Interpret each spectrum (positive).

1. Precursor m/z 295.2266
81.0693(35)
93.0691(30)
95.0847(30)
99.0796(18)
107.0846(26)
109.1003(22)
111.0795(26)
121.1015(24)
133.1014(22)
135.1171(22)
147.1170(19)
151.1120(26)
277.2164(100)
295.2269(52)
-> The ion is C18H31O3+. Retention 418 s.
Fragment ions: 295.2269 C18H31O3+ precursor; 277.2164 C18H29O2+ loss of H2O; 151.1120 C10H15O+; 147.1170 C11H15+; 135.1171 C10H15+; 133.1014 C10H13+; 121.1015 C9H13+; 93.0691 C7H9+; 81.0693 C6H9+

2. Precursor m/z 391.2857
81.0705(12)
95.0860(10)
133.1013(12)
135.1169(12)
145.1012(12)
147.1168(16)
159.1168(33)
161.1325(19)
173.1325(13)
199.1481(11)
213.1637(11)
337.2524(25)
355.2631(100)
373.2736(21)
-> C24H39O4+; most likely C24H38O4 as [M+H]+. No structure assigned. Retention 395 s.
Fragment ions: 373.2736 C24H37O3+ loss of H2O; 355.2631 C24H35O2+ loss of 2 H2O; 337.2524 C24H33O+ loss of 3 H2O; 213.1637 C16H21+; 199.1481 C15H19+; 173.1325 C13H17+; 161.1325 C12H17+; 159.1168 C12H15+; 147.1168 C11H15+; 145.1012 C11H13+; 135.1169 C10H15+; 133.1013 C10H13+; 95.0860 C7H11+; 81.0705 C6H9+
Structure candidates for C24H38O4 [M+H]+, most likely first: CC(CCC(=O)O)C1CCC2C3CC(=O)C4CC(O)CCC4(C)C3CCC12C: 0.09; 3beta,7beta-Dihydroxychol-5-en-24-oic Acid, CC(CCC(=O)O)C1CCC2C3C(O)C=C4CC(O)CCC4(C)C3CCC12C: 0.05; something else: 0.86

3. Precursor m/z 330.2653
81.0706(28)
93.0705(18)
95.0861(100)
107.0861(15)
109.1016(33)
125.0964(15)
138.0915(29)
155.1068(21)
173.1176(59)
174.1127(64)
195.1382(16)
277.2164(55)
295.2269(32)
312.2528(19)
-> The ion is C18H36NO4+. Retention 386 s.
Fragment ions: 312.2528 C18H34NO3+ loss of H2O; 295.2269 C18H31O3+ loss of H2O + NH3; 277.2164 C18H29O2+ loss of 2 H2O + NH3; 174.1127 C8H16NO3+; 173.1176 C9H17O3+; 155.1068 C9H15O2+; 125.0964 C8H13O+; 109.1016 C8H13+; 107.0861 C8H11+; 95.0861 C7H11+; 93.0705 C7H9+; 81.0706 C6H9+

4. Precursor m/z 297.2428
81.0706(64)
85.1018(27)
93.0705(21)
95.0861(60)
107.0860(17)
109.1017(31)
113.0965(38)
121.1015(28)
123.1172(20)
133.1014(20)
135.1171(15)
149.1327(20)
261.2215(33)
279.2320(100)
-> The ion is C18H33O3+. Retention 405 s.
Fragment ions: 279.2320 C18H31O2+ loss of H2O; 261.2215 C18H29O+ loss of 2 H2O; 149.1327 C11H17+; 135.1171 C10H15+; 133.1014 C10H13+; 123.1172 C9H15+; 121.1015 C9H13+; 113.0965 C7H13O+; 109.1017 C8H13+; 107.0860 C8H11+; 95.0861 C7H11+; 93.0705 C7H9+; 85.1018 C6H13+; 81.0706 C6H9+

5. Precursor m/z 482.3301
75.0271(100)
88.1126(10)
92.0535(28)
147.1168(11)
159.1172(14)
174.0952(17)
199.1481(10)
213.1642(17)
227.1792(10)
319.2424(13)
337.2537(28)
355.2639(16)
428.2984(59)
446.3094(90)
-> C27H48NO4S+; most likely C27H47NO4S as [M+H]+. No structure assigned. Retention 402 s.
Fragment ions: 446.3094 C27H44NO2S+ loss of 2 H2O; 428.2984 C27H42NOS+ loss of 3 H2O; 355.2639 C24H35O2+; 337.2537 C24H33O+; 319.2424 C24H31+; 227.1792 C17H23+; 213.1642 C16H21+; 199.1481 C15H19+; 174.0952 C8H16NOS+; 159.1172 C12H15+; 147.1168 C11H15+; 92.0535 C3H10NS+; 88.1126 C5H14N+; 75.0271 C3H7S+
Structure candidates for C27H47NO4S [M+H]+, most likely first: CSCCNC(=O)CCC(C)C1CCC2C3C(O)CC4CC(O)CCC4(C)C3CC(O)C12C: 0.45; CSCCNC(=O)CCC(C)C1CCC2C3C(O)C(O)C4CC(O)CCC4(C)C3CCC12C: 0.14; CSCCNC(=O)CCC(C)C1C(O)CC2C3C(O)CC4CC(O)CCC4(C)C3CCC21C (in silico): 0.03; something else: 0.38

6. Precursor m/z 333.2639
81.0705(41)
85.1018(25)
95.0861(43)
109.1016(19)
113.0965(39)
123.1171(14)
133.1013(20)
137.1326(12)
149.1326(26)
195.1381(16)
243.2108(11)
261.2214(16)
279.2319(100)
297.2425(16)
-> C18H37O5+; most likely C18H36O5 as [M+H]+. No structure assigned. Class: Fatty Acyls. Retention 391 s.
Fragment ions: 297.2425 C18H33O3+ loss of 2 H2O; 279.2319 C18H31O2+ loss of 3 H2O; 261.2214 C18H29O+ loss of H8O4; 243.2108 C18H27+ loss of H10O5; 149.1326 C11H17+; 137.1326 C10H17+; 133.1013 C10H13+; 123.1171 C9H15+; 113.0965 C7H13O+; 109.1016 C8H13+; 95.0861 C7H11+; 85.1018 C6H13+; 81.0705 C6H9+
Structure candidates for C18H36O5 [M+H]+, most likely first: CCCCCC(O)C(O)CC(O)CCCCCCCCC(=O)O (in silico): 0.05; 9,10,13-trihydroxystearic acid, CCCCCC(O)CCC(O)C(O)CCCCCCCC(=O)O: 0.04; 9,12,13-trihydroxyoctadecanoic acid, CCCCCC(O)C(O)CCC(O)CCCCCCCC(=O)O (in silico): 0.03; something else: 0.88

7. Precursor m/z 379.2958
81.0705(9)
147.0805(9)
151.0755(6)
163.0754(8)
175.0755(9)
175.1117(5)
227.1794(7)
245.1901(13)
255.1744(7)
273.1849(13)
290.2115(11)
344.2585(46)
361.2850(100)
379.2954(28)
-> C22H39N2O3+; most likely C22H38N2O3 as [M+H]+. No structure assigned. Retention 401 s.
Fragment ions: 379.2954 C22H39N2O3+ precursor; 361.2850 C22H37N2O2+ loss of H2O; 344.2585 C22H34NO2+ loss of H2O + NH3; 290.2115 C18H28NO2+ loss of C4H11NO; 245.1901 C17H25O+; 175.1117 C12H15O+; 175.0755 C11H11O2+; 163.0754 C10H11O2+; 151.0755 C9H11O2+; 147.0805 C10H11O+; 81.0705 C6H9+

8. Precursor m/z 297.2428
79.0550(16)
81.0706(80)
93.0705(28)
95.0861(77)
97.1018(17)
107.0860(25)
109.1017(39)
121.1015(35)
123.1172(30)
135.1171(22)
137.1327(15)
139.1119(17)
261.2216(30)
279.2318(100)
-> The ion is C18H33O3+. Retention 411 s.
Fragment ions: 279.2318 C18H31O2+ loss of H2O; 261.2216 C18H29O+ loss of 2 H2O; 139.1119 C9H15O+; 137.1327 C10H17+; 135.1171 C10H15+; 123.1172 C9H15+; 121.1015 C9H13+; 109.1017 C8H13+; 107.0860 C8H11+; 97.1018 C7H13+; 95.0861 C7H11+; 93.0705 C7H9+; 81.0706 C6H9+; 79.0550 C6H7+

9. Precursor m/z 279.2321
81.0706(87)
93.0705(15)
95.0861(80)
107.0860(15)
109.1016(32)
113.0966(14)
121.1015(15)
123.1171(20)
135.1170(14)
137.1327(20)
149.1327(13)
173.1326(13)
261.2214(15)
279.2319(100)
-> FA 18:3, C18H30O2, [M+H]+ (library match). May be an in-source fragment of scan 4. Retention 405 s.
Fragment ions: 279.2319 C18H31O2+ precursor; 261.2214 C18H29O+ loss of H2O; 149.1327 C11H17+; 137.1327 C10H17+; 135.1170 C10H15+; 123.1171 C9H15+; 121.1015 C9H13+; 109.1016 C8H13+; 107.0860 C8H11+; 95.0861 C7H11+; 93.0705 C7H9+; 81.0706 C6H9+

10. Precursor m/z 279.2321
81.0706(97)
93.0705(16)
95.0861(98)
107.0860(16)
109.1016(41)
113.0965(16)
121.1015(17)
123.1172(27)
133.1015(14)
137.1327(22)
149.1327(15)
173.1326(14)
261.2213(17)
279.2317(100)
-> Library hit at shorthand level: FA 18:3 | C18H30O2 | [M+H]+. Retention 400 s.
Fragment ions: 279.2317 C18H31O2+ precursor; 261.2213 C18H29O+ loss of H2O; 149.1327 C11H17+; 137.1327 C10H17+; 133.1015 C10H13+; 123.1172 C9H15+; 121.1015 C9H13+; 109.1016 C8H13+; 107.0860 C8H11+; 95.0861 C7H11+; 93.0705 C7H9+; 81.0706 C6H9+

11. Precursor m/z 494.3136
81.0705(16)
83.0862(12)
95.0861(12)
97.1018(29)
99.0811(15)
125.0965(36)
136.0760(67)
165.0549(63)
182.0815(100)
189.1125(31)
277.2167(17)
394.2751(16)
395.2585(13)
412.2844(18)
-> C27H44NO7+; most likely C27H43NO7 as [M+H]+. No structure assigned. Retention 385 s.
Fragment ions: 412.2844 C26H38NO3+ loss of CH6O4; 395.2585 C26H35O3+ loss of CH9NO4; 394.2751 C26H36NO2+; 277.2167 C18H29O2+; 189.1125 C9H17O4+; 182.0815 C9H12NO3+; 165.0549 C9H9O3+; 136.0760 C8H10NO+; 125.0965 C8H13O+; 99.0811 C6H11O+; 97.1018 C7H13+; 95.0861 C7H11+; 83.0862 C6H11+; 81.0705 C6H9+

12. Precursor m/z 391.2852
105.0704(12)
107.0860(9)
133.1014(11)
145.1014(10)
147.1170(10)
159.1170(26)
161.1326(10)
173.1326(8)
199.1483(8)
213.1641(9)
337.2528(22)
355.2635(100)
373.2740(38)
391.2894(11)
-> The ion is C24H39O4+. Retention 417 s.
Fragment ions: 391.2894 C24H39O4+ precursor; 373.2740 C24H37O3+ loss of H2O; 355.2635 C24H35O2+ loss of 2 H2O; 337.2528 C24H33O+ loss of 3 H2O; 213.1641 C16H21+; 199.1483 C15H19+; 173.1326 C13H17+; 161.1326 C12H17+; 159.1170 C12H15+; 147.1170 C11H15+; 145.1014 C11H13+; 133.1014 C10H13+; 107.0860 C8H11+; 105.0704 C8H9+

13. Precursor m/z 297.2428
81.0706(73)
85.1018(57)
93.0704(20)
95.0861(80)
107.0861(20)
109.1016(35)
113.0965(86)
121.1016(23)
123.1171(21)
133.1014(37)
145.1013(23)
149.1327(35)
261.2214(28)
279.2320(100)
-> The ion is C18H33O3+. Retention 399 s.
Fragment ions: 279.2320 C18H31O2+ loss of H2O; 261.2214 C18H29O+ loss of 2 H2O; 149.1327 C11H17+; 145.1013 C11H13+; 133.1014 C10H13+; 123.1171 C9H15+; 121.1016 C9H13+; 113.0965 C7H13O+; 109.1016 C8H13+; 107.0861 C8H11+; 95.0861 C7H11+; 93.0704 C7H9+; 85.1018 C6H13+; 81.0706 C6H9+

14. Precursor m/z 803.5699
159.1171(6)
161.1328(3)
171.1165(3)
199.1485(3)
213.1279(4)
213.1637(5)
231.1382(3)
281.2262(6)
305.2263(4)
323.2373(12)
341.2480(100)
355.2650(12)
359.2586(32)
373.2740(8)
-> No confident match or formula. Retention 403 s.

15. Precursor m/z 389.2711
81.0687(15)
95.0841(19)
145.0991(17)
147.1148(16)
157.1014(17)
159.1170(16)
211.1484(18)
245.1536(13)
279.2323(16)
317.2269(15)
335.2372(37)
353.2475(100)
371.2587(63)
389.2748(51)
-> Level 3: C24H36O4 | [M+H]+ | CC(CCC(=O)O)C1CCC2C3C(=O)CC4CC(=O)CCC4(C)C3CCC12C or isomer. Retention 387 s.
Fragment ions: 371.2587 C24H35O3+ loss of H2O; 353.2475 C24H33O2+ loss of 2 H2O; 335.2372 C24H31O+ loss of 3 H2O; 317.2269 C24H29+ loss of H8O4; 211.1484 C16H19+; 159.1170 C12H15+; 157.1014 C12H13+

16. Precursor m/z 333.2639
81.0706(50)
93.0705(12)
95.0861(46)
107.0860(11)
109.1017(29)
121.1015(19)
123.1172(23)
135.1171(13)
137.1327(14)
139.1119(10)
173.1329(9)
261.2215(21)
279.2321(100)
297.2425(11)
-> C18H37O5+; most likely C18H36O5 as [M+H]+. No structure assigned. Retention 410 s.
Fragment ions: 297.2425 C18H33O3+ loss of 2 H2O; 279.2321 C18H31O2+ loss of 3 H2O; 261.2215 C18H29O+ loss of H8O4; 173.1329 C13H17+; 139.1119 C9H15O+; 137.1327 C10H17+; 135.1171 C10H15+; 123.1172 C9H15+; 121.1015 C9H13+; 109.1017 C8H13+; 107.0860 C8H11+; 95.0861 C7H11+; 93.0705 C7H9+; 81.0706 C6H9+

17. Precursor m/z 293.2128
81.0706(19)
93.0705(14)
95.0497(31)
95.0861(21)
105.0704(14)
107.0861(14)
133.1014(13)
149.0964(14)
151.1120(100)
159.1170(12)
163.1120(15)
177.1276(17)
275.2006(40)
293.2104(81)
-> The ion is C18H29O3+. Retention 399 s.
Fragment ions: 293.2104 C18H29O3+ precursor; 275.2006 C18H27O2+ loss of H2O; 177.1276 C12H17O+; 163.1120 C11H15O+; 159.1170 C12H15+; 151.1120 C10H15O+; 149.0964 C10H13O+; 133.1014 C10H13+; 107.0861 C8H11+; 105.0704 C8H9+; 95.0861 C7H11+; 95.0497 C6H7O+; 93.0705 C7H9+; 81.0706 C6H9+

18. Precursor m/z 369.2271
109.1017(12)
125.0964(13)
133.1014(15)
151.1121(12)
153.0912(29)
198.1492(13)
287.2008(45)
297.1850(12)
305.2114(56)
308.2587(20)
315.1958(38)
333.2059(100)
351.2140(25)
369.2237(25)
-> The ion is C20H33O6+. Retention 416 s.
Fragment ions: 369.2237 C20H33O6+ precursor; 333.2059 C20H29O4+ loss of 2 H2O; 315.1958 C20H27O3+ loss of 3 H2O; 305.2114 C19H29O3+ loss of CH2O2 + H2O; 297.1850 C20H25O2+ loss of H8O4; 287.2008 C19H27O2+ loss of CH6O4; 153.0912 C9H13O2+; 151.1121 C10H15O+; 133.1014 C10H13+; 125.0964 C8H13O+; 109.1017 C8H13+

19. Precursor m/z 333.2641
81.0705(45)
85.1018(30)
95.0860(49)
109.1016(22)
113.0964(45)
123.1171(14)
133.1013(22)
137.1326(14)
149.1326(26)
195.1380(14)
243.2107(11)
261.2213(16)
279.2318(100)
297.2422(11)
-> C18H37O5+; most likely C18H36O5 as [M+H]+. No structure assigned. Retention 399 s.
Fragment ions: 297.2422 C18H33O3+ loss of 2 H2O; 279.2318 C18H31O2+ loss of 3 H2O; 261.2213 C18H29O+ loss of H8O4; 243.2107 C18H27+ loss of H10O5; 149.1326 C11H17+; 137.1326 C10H17+; 133.1013 C10H13+; 123.1171 C9H15+; 113.0964 C7H13O+; 109.1016 C8H13+; 95.0860 C7H11+; 85.1018 C6H13+; 81.0705 C6H9+
Structure candidates for C18H36O5 [M+H]+, most likely first: CCCCCC(O)C(O)CC(O)CCCCCCCCC(=O)O (in silico): 0.05; 9,10,13-trihydroxystearic acid, CCCCCC(O)CCC(O)C(O)CCCCCCCC(=O)O: 0.04; 9,12,13-trihydroxyoctadecanoic acid, CCCCCC(O)C(O)CCC(O)CCCCCCCC(=O)O (in silico): 0.03; something else: 0.88

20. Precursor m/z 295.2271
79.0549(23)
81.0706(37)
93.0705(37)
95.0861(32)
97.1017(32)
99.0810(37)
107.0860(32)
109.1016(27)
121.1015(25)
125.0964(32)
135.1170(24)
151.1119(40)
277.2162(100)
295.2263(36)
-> The ion is C18H31O3+. Retention 389 s.
Fragment ions: 295.2263 C18H31O3+ precursor; 277.2162 C18H29O2+ loss of H2O; 151.1119 C10H15O+; 135.1170 C10H15+; 125.0964 C8H13O+; 121.1015 C9H13+; 109.1016 C8H13+; 107.0860 C8H11+; 99.0810 C6H11O+; 97.1017 C7H13+; 95.0861 C7H11+; 93.0705 C7H9+; 81.0706 C6H9+; 79.0549 C6H7+

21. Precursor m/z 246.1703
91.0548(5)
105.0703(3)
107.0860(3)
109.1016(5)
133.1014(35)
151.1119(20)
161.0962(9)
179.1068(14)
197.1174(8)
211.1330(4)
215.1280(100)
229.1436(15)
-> The ion is C12H24NO4+. Retention 391 s.
Fragment ions: 229.1436 C12H21O4+ loss of NH3; 215.1280 C11H19O4+ loss of CH5N; 211.1330 C12H19O3+ loss of H2O + NH3; 197.1174 C11H17O3+ loss of CH7NO; 179.1068 C11H15O2+ loss of CH9NO2; 161.0962 C11H13O+ loss of CH11NO3; 151.1119 C10H15O+ loss of C2H9NO3; 133.1014 C10H13+; 109.1016 C8H13+; 91.0548 C7H7+

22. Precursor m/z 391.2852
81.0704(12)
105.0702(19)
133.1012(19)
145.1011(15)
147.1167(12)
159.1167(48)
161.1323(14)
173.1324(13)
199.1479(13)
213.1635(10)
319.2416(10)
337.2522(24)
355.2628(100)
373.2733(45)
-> The ion is C24H39O4+. Retention 411 s.
Fragment ions: 373.2733 C24H37O3+ loss of H2O; 355.2628 C24H35O2+ loss of 2 H2O; 337.2522 C24H33O+ loss of 3 H2O; 319.2416 C24H31+ loss of H8O4; 213.1635 C16H21+; 199.1479 C15H19+; 173.1324 C13H17+; 161.1323 C12H17+; 159.1167 C12H15+; 147.1167 C11H15+; 145.1011 C11H13+; 133.1012 C10H13+; 105.0702 C8H9+; 81.0704 C6H9+

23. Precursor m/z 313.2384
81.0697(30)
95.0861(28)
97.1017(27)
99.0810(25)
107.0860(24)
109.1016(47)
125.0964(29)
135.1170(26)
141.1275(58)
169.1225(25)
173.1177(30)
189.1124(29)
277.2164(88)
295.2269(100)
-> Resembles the [M+H-H2O]+ spectrum of FA 18:2;O3 (m/z 311.2217); the precursor differs by +H2. That gives C18H33O4+. The formula is firmer than the structure. Retention 419 s.
Fragment ions: 295.2269 C18H31O3+ loss of H2O; 277.2164 C18H29O2+ loss of 2 H2O; 135.1170 C10H15+; 125.0964 C8H13O+; 109.1016 C8H13+; 107.0860 C8H11+; 99.0810 C6H11O+; 97.1017 C7H13+; 95.0861 C7H11+; 81.0697 C6H9+

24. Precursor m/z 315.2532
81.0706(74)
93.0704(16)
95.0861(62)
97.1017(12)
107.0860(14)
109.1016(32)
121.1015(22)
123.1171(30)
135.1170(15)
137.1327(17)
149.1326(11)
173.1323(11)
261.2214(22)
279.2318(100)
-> C18H35O4+; most likely C18H34O4 as [M+H]+. No structure assigned. Retention 409 s.
Fragment ions: 279.2318 C18H31O2+ loss of 2 H2O; 261.2214 C18H29O+ loss of 3 H2O; 173.1323 C13H17+; 149.1326 C11H17+; 137.1327 C10H17+; 135.1170 C10H15+; 123.1171 C9H15+; 121.1015 C9H13+; 109.1016 C8H13+; 107.0860 C8H11+; 97.1017 C7H13+; 95.0861 C7H11+; 93.0704 C7H9+; 81.0706 C6H9+
Structure candidates for C18H34O4 [M+H]+, most likely first: 18-hydroxy-(9,10)-epoxy-octadecanoate, O=C(O)CCCCCCCC1OC1CCCCCCCCO: 0.10; something else: 0.90

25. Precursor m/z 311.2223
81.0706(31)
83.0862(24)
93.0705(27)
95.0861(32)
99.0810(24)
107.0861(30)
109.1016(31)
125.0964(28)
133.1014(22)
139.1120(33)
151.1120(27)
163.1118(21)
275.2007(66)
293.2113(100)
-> The ion is C18H31O4+. Retention 386 s.
Fragment ions: 293.2113 C18H29O3+ loss of H2O; 275.2007 C18H27O2+ loss of 2 H2O; 163.1118 C11H15O+; 151.1120 C10H15O+; 139.1120 C9H15O+; 133.1014 C10H13+; 125.0964 C8H13O+; 109.1016 C8H13+; 107.0861 C8H11+; 99.0810 C6H11O+; 95.0861 C7H11+; 93.0705 C7H9+; 83.0862 C6H11+; 81.0706 C6H9+

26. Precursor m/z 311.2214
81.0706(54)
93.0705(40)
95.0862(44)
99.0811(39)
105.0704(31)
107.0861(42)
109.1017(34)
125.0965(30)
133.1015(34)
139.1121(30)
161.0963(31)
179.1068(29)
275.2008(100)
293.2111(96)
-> The ion is C18H31O4+. Retention 393 s.
Fragment ions: 293.2111 C18H29O3+ loss of H2O; 275.2008 C18H27O2+ loss of 2 H2O; 179.1068 C11H15O2+; 161.0963 C11H13O+; 139.1121 C9H15O+; 133.1015 C10H13+; 125.0965 C8H13O+; 109.1017 C8H13+; 107.0861 C8H11+; 105.0704 C8H9+; 99.0811 C6H11O+; 95.0862 C7H11+; 93.0705 C7H9+; 81.0706 C6H9+

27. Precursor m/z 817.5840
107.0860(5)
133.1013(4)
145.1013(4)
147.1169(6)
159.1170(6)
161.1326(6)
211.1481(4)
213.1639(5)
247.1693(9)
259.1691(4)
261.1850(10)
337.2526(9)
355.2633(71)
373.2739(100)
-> The ion is C48H81O10+. Retention 385 s.
Fragment ions: 373.2739 C24H37O3+; 355.2633 C24H35O2+; 337.2526 C24H33O+; 261.1850 C17H25O2+; 259.1691 C17H23O2+; 247.1693 C16H23O2+; 213.1639 C16H21+; 211.1481 C16H19+; 161.1326 C12H17+; 159.1170 C12H15+; 147.1169 C11H15+; 145.1013 C11H13+; 133.1013 C10H13+; 107.0860 C8H11+
Structure candidates for C24H40O5 [2M+H]+, most likely first: cholic acid, CC(CCC(=O)O)C1CCC2C3C(O)CC4CC(O)CCC4(C)C3CC(O)C12C: 0.30; something else: 0.70

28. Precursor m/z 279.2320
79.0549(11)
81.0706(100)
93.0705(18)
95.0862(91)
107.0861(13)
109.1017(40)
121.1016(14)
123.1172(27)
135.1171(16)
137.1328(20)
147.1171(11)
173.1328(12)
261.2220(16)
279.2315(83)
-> [M+H]+ of FA 18:3, C18H30O2; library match, given at the level the spectrum supports. The chain is known only by its carbons and double bonds. Retention 394 s.
Fragment ions: 279.2315 C18H31O2+ precursor; 261.2220 C18H29O+ loss of H2O; 147.1171 C11H15+; 137.1328 C10H17+; 135.1171 C10H15+; 123.1172 C9H15+; 121.1016 C9H13+; 109.1017 C8H13+; 107.0861 C8H11+; 95.0862 C7H11+; 93.0705 C7H9+; 81.0706 C6H9+; 79.0549 C6H7+

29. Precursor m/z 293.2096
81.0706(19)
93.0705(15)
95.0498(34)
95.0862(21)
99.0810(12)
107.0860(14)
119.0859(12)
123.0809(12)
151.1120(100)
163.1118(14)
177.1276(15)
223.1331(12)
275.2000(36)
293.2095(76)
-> Unassigned. Retention 413 s.

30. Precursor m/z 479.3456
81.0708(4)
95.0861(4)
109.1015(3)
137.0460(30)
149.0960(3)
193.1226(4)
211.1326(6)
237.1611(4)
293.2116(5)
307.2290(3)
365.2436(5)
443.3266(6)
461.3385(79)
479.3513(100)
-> Not annotated. Retention 423 s.

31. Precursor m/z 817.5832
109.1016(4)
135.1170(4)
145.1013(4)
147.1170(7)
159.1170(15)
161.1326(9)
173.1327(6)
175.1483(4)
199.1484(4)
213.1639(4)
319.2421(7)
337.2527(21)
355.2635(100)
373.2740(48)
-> The ion is C48H81O10+. Class: Steroids and steroid derivatives. Retention 404 s.
Fragment ions: 373.2740 C24H37O3+; 355.2635 C24H35O2+; 337.2527 C24H33O+; 319.2421 C24H31+; 213.1639 C16H21+; 199.1484 C15H19+; 173.1327 C13H17+; 161.1326 C12H17+; 159.1170 C12H15+; 147.1170 C11H15+; 135.1170 C10H15+; 109.1016 C8H13+
Structure candidates for C24H40O5 [2M+H]+, most likely first: Muricholic acid, CC(CCC(=O)O)C1CCC2C3C(O)C(O)C4CC(O)CCC4(C)C3CCC12C: 0.30; something else: 0.70

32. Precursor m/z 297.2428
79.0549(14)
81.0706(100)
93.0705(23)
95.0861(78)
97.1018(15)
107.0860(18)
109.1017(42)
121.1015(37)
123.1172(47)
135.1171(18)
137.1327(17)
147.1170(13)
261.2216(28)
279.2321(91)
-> The ion is C18H33O3+. Retention 394 s.
Fragment ions: 279.2321 C18H31O2+ loss of H2O; 261.2216 C18H29O+ loss of 2 H2O; 147.1170 C11H15+; 137.1327 C10H17+; 135.1171 C10H15+; 123.1172 C9H15+; 121.1015 C9H13+; 109.1017 C8H13+; 107.0860 C8H11+; 97.1018 C7H13+; 95.0861 C7H11+; 93.0705 C7H9+; 81.0706 C6H9+; 79.0549 C6H7+

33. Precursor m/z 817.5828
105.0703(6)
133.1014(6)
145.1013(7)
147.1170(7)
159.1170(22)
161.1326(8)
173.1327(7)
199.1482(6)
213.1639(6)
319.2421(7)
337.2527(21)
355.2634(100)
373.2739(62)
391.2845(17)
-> The ion is C48H81O10+. Retention 414 s.
Fragment ions: 391.2845 C24H39O4+; 373.2739 C24H37O3+; 355.2634 C24H35O2+; 337.2527 C24H33O+; 319.2421 C24H31+; 213.1639 C16H21+; 199.1482 C15H19+; 173.1327 C13H17+; 161.1326 C12H17+; 159.1170 C12H15+; 147.1170 C11H15+; 145.1013 C11H13+; 133.1014 C10H13+; 105.0703 C8H9+
Structure candidates for C24H40O5 [2M+H]+, most likely first: Muricholic acid, CC(CCC(=O)O)C1CCC2C3C(O)C(O)C4CC(O)CCC4(C)C3CCC12C: 0.30; something else: 0.70

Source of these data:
Source: Mus musculus
Acquired on: Q Exactive
Preparation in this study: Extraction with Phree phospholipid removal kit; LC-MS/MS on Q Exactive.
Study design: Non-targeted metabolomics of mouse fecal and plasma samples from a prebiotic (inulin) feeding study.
Material: feces
Extract: Phree phospholipid removal kit
Treatment: inulin prebiotic
Study: Plasma and Fecal Samples
Tags: metabolomics, plasma
MassIVE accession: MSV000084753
